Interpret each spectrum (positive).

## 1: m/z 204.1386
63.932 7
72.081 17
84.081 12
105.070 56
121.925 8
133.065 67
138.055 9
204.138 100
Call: Ion C13H18NO+, likely [M+H]+ of C13H17NO; structure open. Retention time: 2.0 min.
Annotated peaks: m/z 72.081 C4H10N+ | m/z 84.081 C5H10N+ | m/z 105.070 C8H9+ | m/z 133.065 C9H9O+ | m/z 204.138 C13H18NO+ precursor
Possible structures for C13H17NO [M+H]+ (probability): 0.11 alpha-pyrrolidinopropiophenone, CC(C(=O)c1ccccc1)N1CCCC1 | 0.89 something else

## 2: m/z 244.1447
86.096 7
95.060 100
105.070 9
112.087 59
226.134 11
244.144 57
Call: Ion C14H18N3O+, likely [M+H]+ of C14H17N3O; structure open. Retention time: 2.1 min.
Annotated peaks: m/z 86.096 C5H12N+ | m/z 95.060 C5H7N2+ | m/z 105.070 C8H9+ | m/z 112.087 C5H10N3+ | m/z 226.134 C14H16N3+ | m/z 244.144 C14H18N3O+ precursor

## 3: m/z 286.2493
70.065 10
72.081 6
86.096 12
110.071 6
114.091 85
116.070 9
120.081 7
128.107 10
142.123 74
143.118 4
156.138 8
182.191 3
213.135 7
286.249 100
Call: Ion formula C15H32N3O2+; adduct and structure open. Retention time: 2.1 min.
Annotated peaks: m/z 70.065 C4H8N+ | m/z 72.081 C4H10N+ | m/z 86.096 C5H12N+ | m/z 110.071 C5H8N3+ | m/z 114.091 C6H12NO+ | m/z 116.070 C5H10NO2+ | m/z 120.081 C8H10N+ | m/z 128.107 C7H14NO+ | m/z 142.123 C8H16NO+ | m/z 143.118 C7H15N2O+ | m/z 156.138 C9H18NO+ | m/z 182.191 C12H24N+ | m/z 286.249 C15H32N3O2+ precursor

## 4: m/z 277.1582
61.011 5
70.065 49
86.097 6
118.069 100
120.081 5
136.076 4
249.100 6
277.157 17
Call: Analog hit: Met-Leu | CSCCC(N)C(=O)NC(CC(C)C)C(=O)O | [M+H]+ | delta +14.0157 | +CH2. 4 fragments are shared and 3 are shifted. So [M+H]+ of C12H24N2O3S. Reads as one more CH2 (methylated form or homolog). Treat the relationship as a lead only. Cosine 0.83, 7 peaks. Retention time: 2.2 min.
Annotated peaks: m/z 61.011 C2H5S+ | m/z 70.065 C4H8N+ | m/z 86.097 C5H12N+ | m/z 118.069 C5H12NS+ | m/z 120.081 C8H10N+ | m/z 277.157 C12H25N2O3S+ precursor

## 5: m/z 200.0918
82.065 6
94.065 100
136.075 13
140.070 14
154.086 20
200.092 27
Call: Ion C9H14NO4+, likely [M+H]+ of C9H13NO4; structure open. Retention time: 2.2 min.
Annotated peaks: m/z 82.065 C5H8N+ | m/z 94.065 C6H8N+ | m/z 136.075 C8H10NO+ | m/z 140.070 C7H10NO2+ | m/z 154.086 C8H12NO2+ | m/z 200.092 C9H14NO4+ precursor

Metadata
Source given for the study: environmental samples
Acquired on: Q Exactive
Study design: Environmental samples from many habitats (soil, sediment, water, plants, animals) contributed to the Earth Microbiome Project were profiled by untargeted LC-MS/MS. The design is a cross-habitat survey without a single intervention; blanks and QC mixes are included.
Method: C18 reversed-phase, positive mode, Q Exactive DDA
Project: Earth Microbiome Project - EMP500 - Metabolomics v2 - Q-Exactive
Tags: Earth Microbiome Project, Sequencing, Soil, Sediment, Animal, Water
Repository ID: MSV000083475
